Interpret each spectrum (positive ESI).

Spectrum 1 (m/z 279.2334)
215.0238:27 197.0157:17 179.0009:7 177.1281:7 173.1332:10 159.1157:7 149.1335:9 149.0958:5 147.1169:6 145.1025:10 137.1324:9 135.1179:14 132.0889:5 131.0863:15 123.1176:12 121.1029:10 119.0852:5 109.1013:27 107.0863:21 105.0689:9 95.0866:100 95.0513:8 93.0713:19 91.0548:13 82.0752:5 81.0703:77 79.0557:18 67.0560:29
Ion formula C18H31O2+; adduct and structure open. Likely class: Fatty Acyls. RT = 396 s

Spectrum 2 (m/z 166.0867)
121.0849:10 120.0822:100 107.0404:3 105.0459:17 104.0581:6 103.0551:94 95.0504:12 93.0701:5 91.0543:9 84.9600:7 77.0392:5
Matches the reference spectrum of Phenylalanine. Formula C9H11NO2, ion [M+H]+, structure NC(Cc1ccccc1)C(=O)O. Compound class: Carboxylic acids and derivatives. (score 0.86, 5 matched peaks). RT = 30 s

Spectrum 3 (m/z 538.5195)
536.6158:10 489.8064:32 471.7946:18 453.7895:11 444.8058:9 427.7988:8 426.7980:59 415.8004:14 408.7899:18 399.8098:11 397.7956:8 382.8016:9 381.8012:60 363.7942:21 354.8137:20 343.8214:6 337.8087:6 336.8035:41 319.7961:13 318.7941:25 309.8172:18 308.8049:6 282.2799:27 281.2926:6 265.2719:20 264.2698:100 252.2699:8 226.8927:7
Head-group and chain ions give ceramide: Cer 18:1;O2/16:0, C34H67NO3, [M+H]+. RT = 655 s

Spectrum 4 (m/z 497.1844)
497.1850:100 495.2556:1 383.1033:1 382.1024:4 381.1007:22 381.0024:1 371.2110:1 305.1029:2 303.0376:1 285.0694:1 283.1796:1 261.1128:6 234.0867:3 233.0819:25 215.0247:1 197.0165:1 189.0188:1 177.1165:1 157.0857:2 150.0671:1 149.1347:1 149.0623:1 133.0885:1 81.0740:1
Likely formula C25H30O9 ([M+Na]+, ion C25H30NaO9+). Likely class: Benzene and substituted derivatives. RT = 340 s

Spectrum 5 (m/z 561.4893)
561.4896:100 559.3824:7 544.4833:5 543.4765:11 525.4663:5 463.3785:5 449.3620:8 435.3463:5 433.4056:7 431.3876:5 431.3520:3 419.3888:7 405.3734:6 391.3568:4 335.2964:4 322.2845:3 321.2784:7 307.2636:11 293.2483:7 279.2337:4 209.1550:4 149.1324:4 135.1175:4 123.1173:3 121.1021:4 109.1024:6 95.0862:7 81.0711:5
Ion formula C36H65O4+; adduct and structure open. Likely class: Fatty Acyls. RT = 410 s

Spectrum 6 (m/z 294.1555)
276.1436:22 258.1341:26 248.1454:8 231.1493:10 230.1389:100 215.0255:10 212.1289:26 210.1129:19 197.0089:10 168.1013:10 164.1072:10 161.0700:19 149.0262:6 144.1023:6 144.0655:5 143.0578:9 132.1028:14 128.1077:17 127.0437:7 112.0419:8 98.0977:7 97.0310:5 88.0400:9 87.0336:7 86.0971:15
Likely formula C12H23NO7 ([M+H]+, ion C12H24NO7+). Likely class: Carboxylic acids and derivatives. RT = 25 s

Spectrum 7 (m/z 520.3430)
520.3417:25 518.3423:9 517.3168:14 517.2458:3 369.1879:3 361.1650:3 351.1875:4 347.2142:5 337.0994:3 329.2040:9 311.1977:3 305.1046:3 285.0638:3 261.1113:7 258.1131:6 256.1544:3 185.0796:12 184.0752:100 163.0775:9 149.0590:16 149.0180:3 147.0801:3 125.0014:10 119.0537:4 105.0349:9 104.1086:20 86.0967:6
Level 3: LPC 18:2 | C26H50NO7P | [M+H]+. The chain is known only by its carbons and double bonds. RT = 382 s

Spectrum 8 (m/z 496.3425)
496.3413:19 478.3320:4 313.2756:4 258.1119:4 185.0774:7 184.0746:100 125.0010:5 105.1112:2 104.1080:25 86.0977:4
Lipid: LPC 16:0 (C24H50NO7P, [M+H]+). The spectrum gives chain length, not branching or attachment site. RT = 391 s

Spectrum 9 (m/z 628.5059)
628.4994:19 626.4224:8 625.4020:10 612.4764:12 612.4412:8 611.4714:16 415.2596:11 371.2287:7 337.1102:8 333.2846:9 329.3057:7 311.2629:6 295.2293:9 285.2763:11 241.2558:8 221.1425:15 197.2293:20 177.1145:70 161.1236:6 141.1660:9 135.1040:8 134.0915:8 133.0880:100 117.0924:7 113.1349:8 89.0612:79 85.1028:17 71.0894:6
Ion formula C32H70NO10+; adduct and structure open. Likely class: Organooxygen compounds. RT = 484 s

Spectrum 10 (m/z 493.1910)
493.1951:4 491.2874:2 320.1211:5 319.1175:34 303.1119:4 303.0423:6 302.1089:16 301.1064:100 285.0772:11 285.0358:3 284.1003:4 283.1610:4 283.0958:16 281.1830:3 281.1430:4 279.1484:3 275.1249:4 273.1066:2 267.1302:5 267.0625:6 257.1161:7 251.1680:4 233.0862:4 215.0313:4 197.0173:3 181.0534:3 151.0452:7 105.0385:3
No confident match or formula. RT = 228 s

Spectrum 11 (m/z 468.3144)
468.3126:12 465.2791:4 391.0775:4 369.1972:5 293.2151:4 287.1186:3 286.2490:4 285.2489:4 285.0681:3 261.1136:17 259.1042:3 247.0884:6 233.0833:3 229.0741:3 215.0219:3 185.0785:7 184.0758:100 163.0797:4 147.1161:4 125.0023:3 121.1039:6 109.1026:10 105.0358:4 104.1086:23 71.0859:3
Ion formula C22H47NO7P+; adduct and structure open. Likely class: Glycerophospholipids. RT = 357 s

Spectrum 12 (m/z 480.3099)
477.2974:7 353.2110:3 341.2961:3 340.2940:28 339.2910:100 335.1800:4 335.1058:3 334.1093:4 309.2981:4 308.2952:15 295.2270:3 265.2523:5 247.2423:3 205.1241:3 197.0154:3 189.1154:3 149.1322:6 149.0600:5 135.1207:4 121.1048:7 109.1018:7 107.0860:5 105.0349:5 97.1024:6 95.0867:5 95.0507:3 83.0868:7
Lipid: LPE 18:1 (C23H46NO7P, [M+H]+). Double-bond position and branching are not determined. RT = 393 s

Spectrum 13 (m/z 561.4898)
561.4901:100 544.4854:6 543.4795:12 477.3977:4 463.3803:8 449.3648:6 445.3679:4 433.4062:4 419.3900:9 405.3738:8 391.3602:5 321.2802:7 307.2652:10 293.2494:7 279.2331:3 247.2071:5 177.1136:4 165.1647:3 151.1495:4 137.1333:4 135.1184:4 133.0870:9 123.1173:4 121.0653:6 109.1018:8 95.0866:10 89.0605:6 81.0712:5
Ion formula C36H65O4+; adduct and structure open. Likely class: Fatty Acyls. RT = 413 s

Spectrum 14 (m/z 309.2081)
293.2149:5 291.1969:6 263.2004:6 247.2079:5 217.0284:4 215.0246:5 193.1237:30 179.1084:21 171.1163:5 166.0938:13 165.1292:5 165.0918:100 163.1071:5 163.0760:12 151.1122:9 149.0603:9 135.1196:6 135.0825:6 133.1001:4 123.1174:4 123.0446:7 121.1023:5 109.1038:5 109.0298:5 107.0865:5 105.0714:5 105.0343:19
Likely formula C18H28O4 ([M+H]+, ion C18H29O4+). RT = 390 s

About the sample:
Species: Homo sapiens
Acquired on: maXis
Preparation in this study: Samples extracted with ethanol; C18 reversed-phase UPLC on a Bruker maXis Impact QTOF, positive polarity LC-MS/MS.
Method: C18 RP-UPLC maXis Impact positive mode
Clinical group: healthy late preterm infant
Material: oral cavity swab
Accession: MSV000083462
